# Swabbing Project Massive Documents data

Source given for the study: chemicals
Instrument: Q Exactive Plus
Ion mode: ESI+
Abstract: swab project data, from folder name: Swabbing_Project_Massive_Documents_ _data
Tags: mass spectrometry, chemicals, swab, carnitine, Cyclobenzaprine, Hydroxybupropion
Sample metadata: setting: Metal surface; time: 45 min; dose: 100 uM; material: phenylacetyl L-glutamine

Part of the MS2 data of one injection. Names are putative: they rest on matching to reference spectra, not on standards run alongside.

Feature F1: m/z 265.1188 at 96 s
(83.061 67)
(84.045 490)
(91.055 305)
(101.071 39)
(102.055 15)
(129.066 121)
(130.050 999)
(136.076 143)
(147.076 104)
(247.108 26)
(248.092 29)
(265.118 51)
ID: C13H16N2O4, seen as [M+H]+. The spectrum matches Phenylacetylglutamine, NC(=O)CCC(NC(=O)Cc1ccccc1)C(=O)O (MSI level 2). (Organic acids and derivatives > Carboxylic acids and derivatives).
Annotated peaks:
  265.118 C13H17N2O4+ (precursor)
  248.092 C13H14NO4+ loss of NH3
  247.108 C13H15N2O3+ loss of H2O
  147.076 C5H11N2O3+ from *NC(CCC(N)=O)C(=O)O
  136.076 C8H10NO+ from *NC(=O)Cc1ccccc1
  130.050 C5H8NO3+ from *C(CCC(N)=O)C(=O)O
  129.066 C5H9N2O2+
  102.055 C4H8NO2+
  101.071 C4H9N2O+
  91.055 C7H7+ benzyl/tropylium
  84.045 C4H6NO+
  83.061 C4H7N2+

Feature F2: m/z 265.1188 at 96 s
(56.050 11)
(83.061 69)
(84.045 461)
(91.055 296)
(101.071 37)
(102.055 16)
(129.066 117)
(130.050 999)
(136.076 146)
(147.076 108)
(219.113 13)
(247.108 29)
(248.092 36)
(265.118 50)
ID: Neutral formula C13H16N2O4 ([M+H]+); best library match Phenylacetylglutamine, SMILES c1ccc(CC(=O)NC(CCC(N)=O)C(=O)O)cc1. (Carboxylic acids and derivatives).
Annotated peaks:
  265.118 C13H17N2O4+ (precursor)
  248.092 C13H14NO4+ loss of NH3
  247.108 C13H15N2O3+ loss of H2O
  219.113 C12H15N2O2+ loss of CH2O2
  147.076 C5H11N2O3+ from *NC(CCC(N)=O)C(=O)O
  136.076 C8H10NO+ from *NC(=O)Cc1ccccc1
  130.050 C5H8NO3+ from *C(CCC(N)=O)C(=O)O
  129.066 C5H9N2O2+
  102.055 C4H8NO2+
  101.071 C4H9N2O+
  91.055 C7H7+ benzyl/tropylium
  84.045 C4H6NO+
  83.061 C4H7N2+
  56.050 C3H6N+

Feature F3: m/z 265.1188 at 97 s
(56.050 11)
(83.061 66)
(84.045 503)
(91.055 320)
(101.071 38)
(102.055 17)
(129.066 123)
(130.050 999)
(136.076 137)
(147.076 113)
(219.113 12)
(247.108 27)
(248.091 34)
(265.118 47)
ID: Neutral formula C13H16N2O4 ([M+H]+); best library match Phenylacetylglutamine, SMILES NC(=O)CCC(NC(=O)Cc1ccccc1)C(=O)O. Belongs to Organic acids and derivatives > Carboxylic acids and derivatives.
Annotated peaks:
  265.118 C13H17N2O4+ (precursor)
  248.091 C13H14NO4+ loss of NH3
  247.108 C13H15N2O3+ loss of H2O
  219.113 C12H15N2O2+ loss of CH2O2
  147.076 C5H11N2O3+ from *NC(CCC(N)=O)C(=O)O
  136.076 C8H10NO+ from *NC(=O)Cc1ccccc1
  130.050 C5H8NO3+ from *C(CCC(N)=O)C(=O)O
  129.066 C5H9N2O2+
  102.055 C4H8NO2+
  101.071 C4H9N2O+
  91.055 C7H7+ benzyl/tropylium
  84.045 C4H6NO+
  83.061 C4H7N2+
  56.050 C3H6N+

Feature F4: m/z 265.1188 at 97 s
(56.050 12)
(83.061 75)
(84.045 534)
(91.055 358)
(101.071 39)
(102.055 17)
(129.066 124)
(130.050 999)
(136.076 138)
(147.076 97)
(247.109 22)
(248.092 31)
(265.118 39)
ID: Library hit: Phenylacetylglutamine; C13H16N2O4; [M+H]+; NC(=O)CCC(NC(=O)Cc1ccccc1)C(=O)O. Class: Carboxylic acids and derivatives.
Annotated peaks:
  265.118 C13H17N2O4+ (precursor)
  248.092 C13H14NO4+ loss of NH3
  247.109 C13H15N2O3+ loss of H2O
  147.076 C5H11N2O3+ from *NC(CCC(N)=O)C(=O)O
  136.076 C8H10NO+ from *NC(=O)Cc1ccccc1
  130.050 C5H8NO3+ from *C(CCC(N)=O)C(=O)O
  129.066 C5H9N2O2+
  102.055 C4H8NO2+
  101.071 C4H9N2O+
  91.055 C7H7+ benzyl/tropylium
  84.045 C4H6NO+
  83.061 C4H7N2+
  56.050 C3H6N+

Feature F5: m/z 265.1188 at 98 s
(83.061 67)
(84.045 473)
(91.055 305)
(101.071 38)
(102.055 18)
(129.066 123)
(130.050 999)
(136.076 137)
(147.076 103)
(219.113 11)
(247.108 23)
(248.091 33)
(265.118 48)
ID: Phenylacetylglutamine, C13H16N2O4, [M+H]+, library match (level 2). SMILES c1ccccc1CC(=O)NC(CCC(N)=O)C(=O)O. Class: Organic acids and derivatives > Carboxylic acids and derivatives.
Annotated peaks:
  265.118 C13H17N2O4+ (precursor)
  248.091 C13H14NO4+ loss of NH3
  247.108 C13H15N2O3+ loss of H2O
  219.113 C12H15N2O2+ loss of CH2O2
  147.076 C5H11N2O3+ from *NC(CCC(N)=O)C(=O)O
  136.076 C8H10NO+ from *NC(=O)Cc1ccccc1
  130.050 C5H8NO3+ from *C(CCC(N)=O)C(=O)O
  129.066 C5H9N2O2+
  102.055 C4H8NO2+
  101.071 C4H9N2O+
  91.055 C7H7+ benzyl/tropylium
  84.045 C4H6NO+
  83.061 C4H7N2+

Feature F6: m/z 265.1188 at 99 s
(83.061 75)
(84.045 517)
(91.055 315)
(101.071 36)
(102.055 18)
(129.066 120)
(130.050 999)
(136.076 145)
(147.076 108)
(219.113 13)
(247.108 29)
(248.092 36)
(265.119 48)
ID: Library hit: Phenylacetylglutamine; C13H16N2O4; [M+H]+; NC(=O)CCC(NC(=O)Cc1ccccc1)C(=O)O. Compound class: Organic acids and derivatives > Carboxylic acids and derivatives.
Annotated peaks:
  265.119 C13H17N2O4+ (precursor)
  248.092 C13H14NO4+ loss of NH3
  247.108 C13H15N2O3+ loss of H2O
  219.113 C12H15N2O2+ loss of CH2O2
  147.076 C5H11N2O3+ from *NC(CCC(N)=O)C(=O)O
  136.076 C8H10NO+ from *NC(=O)Cc1ccccc1
  130.050 C5H8NO3+ from *C(CCC(N)=O)C(=O)O
  129.066 C5H9N2O2+
  102.055 C4H8NO2+
  101.071 C4H9N2O+
  91.055 C7H7+ benzyl/tropylium
  84.045 C4H6NO+
  83.061 C4H7N2+

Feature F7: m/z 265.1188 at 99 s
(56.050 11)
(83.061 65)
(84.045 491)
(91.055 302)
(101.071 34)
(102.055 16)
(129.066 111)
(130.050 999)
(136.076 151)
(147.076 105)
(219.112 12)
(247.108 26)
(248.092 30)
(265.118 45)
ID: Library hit: Phenylacetylglutamine; C13H16N2O4; [M+H]+; O=C(Cc1ccccc1)NC(CCC(N)=O)C(=O)O. Class: Organic acids and derivatives / Carboxylic acids and derivatives.
Annotated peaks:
  265.118 C13H17N2O4+ (precursor)
  248.092 C13H14NO4+ loss of NH3
  247.108 C13H15N2O3+ loss of H2O
  219.112 C12H15N2O2+ loss of CH2O2
  147.076 C5H11N2O3+ from *NC(CCC(N)=O)C(=O)O
  136.076 C8H10NO+ from *NC(=O)Cc1ccccc1
  130.050 C5H8NO3+ from *C(CCC(N)=O)C(=O)O
  129.066 C5H9N2O2+
  102.055 C4H8NO2+
  101.071 C4H9N2O+
  91.055 C7H7+ benzyl/tropylium
  84.045 C4H6NO+
  83.061 C4H7N2+
  56.050 C3H6N+

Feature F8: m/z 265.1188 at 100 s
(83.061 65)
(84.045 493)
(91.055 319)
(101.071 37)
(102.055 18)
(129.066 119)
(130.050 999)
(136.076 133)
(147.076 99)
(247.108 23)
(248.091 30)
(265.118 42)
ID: Putatively Phenylacetylglutamine (C13H16N2O4, [M+H]+): NC(=O)CCC(NC(=O)Cc1ccccc1)C(=O)O. (Carboxylic acids and derivatives).
Annotated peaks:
  265.118 C13H17N2O4+ (precursor)
  248.091 C13H14NO4+ loss of NH3
  247.108 C13H15N2O3+ loss of H2O
  147.076 C5H11N2O3+ from *NC(CCC(N)=O)C(=O)O
  136.076 C8H10NO+ from *NC(=O)Cc1ccccc1
  130.050 C5H8NO3+ from *C(CCC(N)=O)C(=O)O
  129.066 C5H9N2O2+
  102.055 C4H8NO2+
  101.071 C4H9N2O+
  91.055 C7H7+ benzyl/tropylium
  84.045 C4H6NO+
  83.061 C4H7N2+

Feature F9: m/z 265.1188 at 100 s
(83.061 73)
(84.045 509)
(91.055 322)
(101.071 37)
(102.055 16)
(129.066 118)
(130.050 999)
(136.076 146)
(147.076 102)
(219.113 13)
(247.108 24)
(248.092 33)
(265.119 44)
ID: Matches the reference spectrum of Phenylacetylglutamine. Formula C13H16N2O4, ion [M+H]+, structure NC(=O)CCC(NC(=O)Cc1ccccc1)C(=O)O. (Organic acids and derivatives > Carboxylic acids and derivatives).
Annotated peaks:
  265.119 C13H17N2O4+ (precursor)
  248.092 C13H14NO4+ loss of NH3
  247.108 C13H15N2O3+ loss of H2O
  219.113 C12H15N2O2+ loss of CH2O2
  147.076 C5H11N2O3+ from *NC(CCC(N)=O)C(=O)O
  136.076 C8H10NO+ from *NC(=O)Cc1ccccc1
  130.050 C5H8NO3+ from *C(CCC(N)=O)C(=O)O
  129.066 C5H9N2O2+
  102.055 C4H8NO2+
  101.071 C4H9N2O+
  91.055 C7H7+ benzyl/tropylium
  84.045 C4H6NO+
  83.061 C4H7N2+

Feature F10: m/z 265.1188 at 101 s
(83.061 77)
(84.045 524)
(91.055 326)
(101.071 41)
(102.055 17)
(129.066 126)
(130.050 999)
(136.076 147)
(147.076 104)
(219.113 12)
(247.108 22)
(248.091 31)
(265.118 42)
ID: C13H16N2O4, seen as [M+H]+. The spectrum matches Phenylacetylglutamine, NC(=O)CCC(NC(=O)Cc1ccccc1)C(=O)O (MSI level 2). Compound class: Carboxylic acids and derivatives.
Annotated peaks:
  265.118 C13H17N2O4+ (precursor)
  248.091 C13H14NO4+ loss of NH3
  247.108 C13H15N2O3+ loss of H2O
  219.113 C12H15N2O2+ loss of CH2O2
  147.076 C5H11N2O3+ from *NC(CCC(N)=O)C(=O)O
  136.076 C8H10NO+ from *NC(=O)Cc1ccccc1
  130.050 C5H8NO3+ from *C(CCC(N)=O)C(=O)O
  129.066 C5H9N2O2+
  102.055 C4H8NO2+
  101.071 C4H9N2O+
  91.055 C7H7+ benzyl/tropylium
  84.045 C4H6NO+
  83.061 C4H7N2+

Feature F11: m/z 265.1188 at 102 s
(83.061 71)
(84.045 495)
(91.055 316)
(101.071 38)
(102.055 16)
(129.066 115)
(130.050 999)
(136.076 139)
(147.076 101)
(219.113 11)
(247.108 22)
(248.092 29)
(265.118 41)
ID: Putatively Phenylacetylglutamine (C13H16N2O4, [M+H]+): NC(=O)CCC(NC(=O)Cc1ccccc1)C(=O)O. (Organic acids and derivatives / Carboxylic acids and derivatives).
Annotated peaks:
  265.118 C13H17N2O4+ (precursor)
  248.092 C13H14NO4+ loss of NH3
  247.108 C13H15N2O3+ loss of H2O
  219.113 C12H15N2O2+ loss of CH2O2
  147.076 C5H11N2O3+ from *NC(CCC(N)=O)C(=O)O
  136.076 C8H10NO+ from *NC(=O)Cc1ccccc1
  130.050 C5H8NO3+ from *C(CCC(N)=O)C(=O)O
  129.066 C5H9N2O2+
  102.055 C4H8NO2+
  101.071 C4H9N2O+
  91.055 C7H7+ benzyl/tropylium
  84.045 C4H6NO+
  83.061 C4H7N2+

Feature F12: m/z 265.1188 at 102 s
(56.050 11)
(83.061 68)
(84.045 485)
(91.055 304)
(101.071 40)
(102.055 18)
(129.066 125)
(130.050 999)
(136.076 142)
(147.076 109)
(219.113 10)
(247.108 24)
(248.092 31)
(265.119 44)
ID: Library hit: Phenylacetylglutamine; C13H16N2O4; [M+H]+; NC(=O)CCC(NC(=O)Cc1ccccc1)C(=O)O. Belongs to Organic acids and derivatives / Carboxylic acids and derivatives.
Annotated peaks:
  265.119 C13H17N2O4+ (precursor)
  248.092 C13H14NO4+ loss of NH3
  247.108 C13H15N2O3+ loss of H2O
  219.113 C12H15N2O2+ loss of CH2O2
  147.076 C5H11N2O3+ from *NC(CCC(N)=O)C(=O)O
  136.076 C8H10NO+ from *NC(=O)Cc1ccccc1
  130.050 C5H8NO3+ from *C(CCC(N)=O)C(=O)O
  129.066 C5H9N2O2+
  102.055 C4H8NO2+
  101.071 C4H9N2O+
  91.055 C7H7+ benzyl/tropylium
  84.045 C4H6NO+
  83.061 C4H7N2+
  56.050 C3H6N+

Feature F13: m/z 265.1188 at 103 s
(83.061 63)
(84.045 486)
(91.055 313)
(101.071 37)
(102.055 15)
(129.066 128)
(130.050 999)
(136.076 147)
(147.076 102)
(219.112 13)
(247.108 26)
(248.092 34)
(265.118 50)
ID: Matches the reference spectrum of Phenylacetylglutamine. Formula C13H16N2O4, ion [M+H]+, structure C(C(=O)NC(CCC(N)=O)C(=O)O)c1ccccc1. (Carboxylic acids and derivatives).
Annotated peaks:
  265.118 C13H17N2O4+ (precursor)
  248.092 C13H14NO4+ loss of NH3
  247.108 C13H15N2O3+ loss of H2O
  219.112 C12H15N2O2+ loss of CH2O2
  147.076 C5H11N2O3+ from *NC(CCC(N)=O)C(=O)O
  136.076 C8H10NO+ from *NC(=O)Cc1ccccc1
  130.050 C5H8NO3+ from *C(CCC(N)=O)C(=O)O
  129.066 C5H9N2O2+
  102.055 C4H8NO2+
  101.071 C4H9N2O+
  91.055 C7H7+ benzyl/tropylium
  84.045 C4H6NO+
  83.061 C4H7N2+

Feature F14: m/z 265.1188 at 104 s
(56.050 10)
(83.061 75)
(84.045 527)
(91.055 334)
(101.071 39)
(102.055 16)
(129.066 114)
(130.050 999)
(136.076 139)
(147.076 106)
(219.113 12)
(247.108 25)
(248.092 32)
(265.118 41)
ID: Putatively Phenylacetylglutamine (C13H16N2O4, [M+H]+): NC(=O)CCC(NC(=O)Cc1ccccc1)C(=O)O. Class: Carboxylic acids and derivatives.
Annotated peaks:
  265.118 C13H17N2O4+ (precursor)
  248.092 C13H14NO4+ loss of NH3
  247.108 C13H15N2O3+ loss of H2O
  219.113 C12H15N2O2+ loss of CH2O2
  147.076 C5H11N2O3+ from *NC(CCC(N)=O)C(=O)O
  136.076 C8H10NO+ from *NC(=O)Cc1ccccc1
  130.050 C5H8NO3+ from *C(CCC(N)=O)C(=O)O
  129.066 C5H9N2O2+
  102.055 C4H8NO2+
  101.071 C4H9N2O+
  91.055 C7H7+ benzyl/tropylium
  84.045 C4H6NO+
  83.061 C4H7N2+
  56.050 C3H6N+

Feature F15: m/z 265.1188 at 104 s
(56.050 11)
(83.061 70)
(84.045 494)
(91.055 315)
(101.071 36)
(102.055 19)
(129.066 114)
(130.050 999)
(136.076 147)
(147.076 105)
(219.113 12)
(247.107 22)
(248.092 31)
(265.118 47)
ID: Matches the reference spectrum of Phenylacetylglutamine. Formula C13H16N2O4, ion [M+H]+, structure NC(=O)CCC(NC(=O)Cc1ccccc1)C(=O)O. Class: Organic acids and derivatives > Carboxylic acids and derivatives.
Annotated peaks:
  265.118 C13H17N2O4+ (precursor)
  248.092 C13H14NO4+ loss of NH3
  247.107 C13H15N2O3+ loss of H2O
  219.113 C12H15N2O2+ loss of CH2O2
  147.076 C5H11N2O3+ from *NC(CCC(N)=O)C(=O)O
  136.076 C8H10NO+ from *NC(=O)Cc1ccccc1
  130.050 C5H8NO3+ from *C(CCC(N)=O)C(=O)O
  129.066 C5H9N2O2+
  102.055 C4H8NO2+
  101.071 C4H9N2O+
  91.055 C7H7+ benzyl/tropylium
  84.045 C4H6NO+
  83.061 C4H7N2+
  56.050 C3H6N+

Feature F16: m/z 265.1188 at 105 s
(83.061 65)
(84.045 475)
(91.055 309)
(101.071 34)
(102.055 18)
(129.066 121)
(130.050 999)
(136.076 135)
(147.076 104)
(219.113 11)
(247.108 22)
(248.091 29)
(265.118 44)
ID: C13H16N2O4, seen as [M+H]+. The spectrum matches Phenylacetylglutamine, NC(=O)CCC(NC(=O)Cc1ccccc1)C(=O)O (MSI level 2). Belongs to Organic acids and derivatives / Carboxylic acids and derivatives.
Annotated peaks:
  265.118 C13H17N2O4+ (precursor)
  248.091 C13H14NO4+ loss of NH3
  247.108 C13H15N2O3+ loss of H2O
  219.113 C12H15N2O2+ loss of CH2O2
  147.076 C5H11N2O3+ from *NC(CCC(N)=O)C(=O)O
  136.076 C8H10NO+ from *NC(=O)Cc1ccccc1
  130.050 C5H8NO3+ from *C(CCC(N)=O)C(=O)O
  129.066 C5H9N2O2+
  102.055 C4H8NO2+
  101.071 C4H9N2O+
  91.055 C7H7+ benzyl/tropylium
  84.045 C4H6NO+
  83.061 C4H7N2+

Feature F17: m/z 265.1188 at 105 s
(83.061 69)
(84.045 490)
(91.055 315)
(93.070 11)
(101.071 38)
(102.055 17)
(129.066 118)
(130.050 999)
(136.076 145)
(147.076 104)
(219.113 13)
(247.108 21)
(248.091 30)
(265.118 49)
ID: Level 2: Phenylacetylglutamine | C13H16N2O4 | [M+H]+ | c1cccc(CC(=O)NC(CCC(N)=O)C(=O)O)c1. Belongs to Organic acids and derivatives / Carboxylic acids and derivatives.
Annotated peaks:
  265.118 C13H17N2O4+ (precursor)
  248.091 C13H14NO4+ loss of NH3
  247.108 C13H15N2O3+ loss of H2O
  219.113 C12H15N2O2+ loss of CH2O2
  147.076 C5H11N2O3+ from *NC(CCC(N)=O)C(=O)O
  136.076 C8H10NO+ from *NC(=O)Cc1ccccc1
  130.050 C5H8NO3+ from *C(CCC(N)=O)C(=O)O
  129.066 C5H9N2O2+
  102.055 C4H8NO2+
  101.071 C4H9N2O+
  91.055 C7H7+ benzyl/tropylium
  84.045 C4H6NO+
  83.061 C4H7N2+

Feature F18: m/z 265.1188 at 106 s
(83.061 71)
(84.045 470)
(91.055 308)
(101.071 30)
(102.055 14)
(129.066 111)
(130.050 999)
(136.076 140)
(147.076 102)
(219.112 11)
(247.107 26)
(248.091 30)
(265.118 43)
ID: C13H16N2O4, seen as [M+H]+. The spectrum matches Phenylacetylglutamine, N(C(=O)Cc1ccccc1)C(CCC(N)=O)C(=O)O (MSI level 2). Class: Organic acids and derivatives > Carboxylic acids and derivatives.
Annotated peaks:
  265.118 C13H17N2O4+ (precursor)
  248.091 C13H14NO4+ loss of NH3
  247.107 C13H15N2O3+ loss of H2O
  219.112 C12H15N2O2+ loss of CH2O2
  147.076 C5H11N2O3+ from *NC(CCC(N)=O)C(=O)O
  136.076 C8H10NO+ from *NC(=O)Cc1ccccc1
  130.050 C5H8NO3+ from *C(CCC(N)=O)C(=O)O
  129.066 C5H9N2O2+
  102.055 C4H8NO2+
  101.071 C4H9N2O+
  91.055 C7H7+ benzyl/tropylium
  84.045 C4H6NO+
  83.061 C4H7N2+

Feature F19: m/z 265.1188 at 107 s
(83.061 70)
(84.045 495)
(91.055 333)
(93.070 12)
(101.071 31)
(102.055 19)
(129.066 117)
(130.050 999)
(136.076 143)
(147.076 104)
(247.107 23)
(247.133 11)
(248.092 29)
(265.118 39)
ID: Level 2: Phenylacetylglutamine | C13H16N2O4 | [M+H]+ | NC(=O)CCC(NC(=O)Cc1ccccc1)C(=O)O. Class: Organic acids and derivatives > Carboxylic acids and derivatives.
Annotated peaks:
  265.118 C13H17N2O4+ (precursor)
  248.092 C13H14NO4+ loss of NH3
  247.107 C13H15N2O3+ loss of H2O
  147.076 C5H11N2O3+ from *NC(CCC(N)=O)C(=O)O
  136.076 C8H10NO+ from *NC(=O)Cc1ccccc1
  130.050 C5H8NO3+ from *C(CCC(N)=O)C(=O)O
  129.066 C5H9N2O2+
  102.055 C4H8NO2+
  101.071 C4H9N2O+
  91.055 C7H7+ benzyl/tropylium
  84.045 C4H6NO+
  83.061 C4H7N2+

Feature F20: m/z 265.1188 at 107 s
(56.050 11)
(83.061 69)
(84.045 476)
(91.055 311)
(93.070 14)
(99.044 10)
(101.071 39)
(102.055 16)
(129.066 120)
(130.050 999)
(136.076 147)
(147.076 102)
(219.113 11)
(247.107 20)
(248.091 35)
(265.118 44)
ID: Phenylacetylglutamine, C13H16N2O4, [M+H]+, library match (level 2). SMILES NC(=O)CCC(NC(=O)Cc1ccccc1)C(=O)O. Class: Organic acids and derivatives / Carboxylic acids and derivatives.
Annotated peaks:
  265.118 C13H17N2O4+ (precursor)
  248.091 C13H14NO4+ loss of NH3
  247.107 C13H15N2O3+ loss of H2O
  219.113 C12H15N2O2+ loss of CH2O2
  147.076 C5H11N2O3+ from *NC(CCC(N)=O)C(=O)O
  136.076 C8H10NO+ from *NC(=O)Cc1ccccc1
  130.050 C5H8NO3+ from *C(CCC(N)=O)C(=O)O
  129.066 C5H9N2O2+
  102.055 C4H8NO2+
  101.071 C4H9N2O+
  91.055 C7H7+ benzyl/tropylium
  84.045 C4H6NO+
  83.061 C4H7N2+
  56.050 C3H6N+

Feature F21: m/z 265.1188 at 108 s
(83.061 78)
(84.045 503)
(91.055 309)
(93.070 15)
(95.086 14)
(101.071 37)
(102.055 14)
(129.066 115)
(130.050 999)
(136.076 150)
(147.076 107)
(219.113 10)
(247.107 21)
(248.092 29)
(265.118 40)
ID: Neutral formula C13H16N2O4 ([M+H]+); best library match Phenylacetylglutamine, SMILES c1(CC(=O)NC(CCC(N)=O)C(=O)O)ccccc1. Compound class: Organic acids and derivatives > Carboxylic acids and derivatives.
Annotated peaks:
  265.118 C13H17N2O4+ (precursor)
  248.092 C13H14NO4+ loss of NH3
  247.107 C13H15N2O3+ loss of H2O
  219.113 C12H15N2O2+ loss of CH2O2
  147.076 C5H11N2O3+ from *NC(CCC(N)=O)C(=O)O
  136.076 C8H10NO+ from *NC(=O)Cc1ccccc1
  130.050 C5H8NO3+ from *C(CCC(N)=O)C(=O)O
  129.066 C5H9N2O2+
  102.055 C4H8NO2+
  101.071 C4H9N2O+
  91.055 C7H7+ benzyl/tropylium
  84.045 C4H6NO+
  83.061 C4H7N2+

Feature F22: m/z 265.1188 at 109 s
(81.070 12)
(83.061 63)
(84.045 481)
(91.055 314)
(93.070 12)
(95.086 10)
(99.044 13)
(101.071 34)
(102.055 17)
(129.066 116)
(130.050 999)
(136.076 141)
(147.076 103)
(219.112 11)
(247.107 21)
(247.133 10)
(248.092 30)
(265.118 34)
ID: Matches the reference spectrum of Phenylacetylglutamine. Formula C13H16N2O4, ion [M+H]+, structure NC(=O)CCC(NC(=O)Cc1ccccc1)C(=O)O. (Organic acids and derivatives > Carboxylic acids and derivatives).
Annotated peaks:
  265.118 C13H17N2O4+ (precursor)
  248.092 C13H14NO4+ loss of NH3
  247.107 C13H15N2O3+ loss of H2O
  219.112 C12H15N2O2+ loss of CH2O2
  147.076 C5H11N2O3+ from *NC(CCC(N)=O)C(=O)O
  136.076 C8H10NO+ from *NC(=O)Cc1ccccc1
  130.050 C5H8NO3+ from *C(CCC(N)=O)C(=O)O
  129.066 C5H9N2O2+
  102.055 C4H8NO2+
  101.071 C4H9N2O+
  91.055 C7H7+ benzyl/tropylium
  84.045 C4H6NO+
  83.061 C4H7N2+
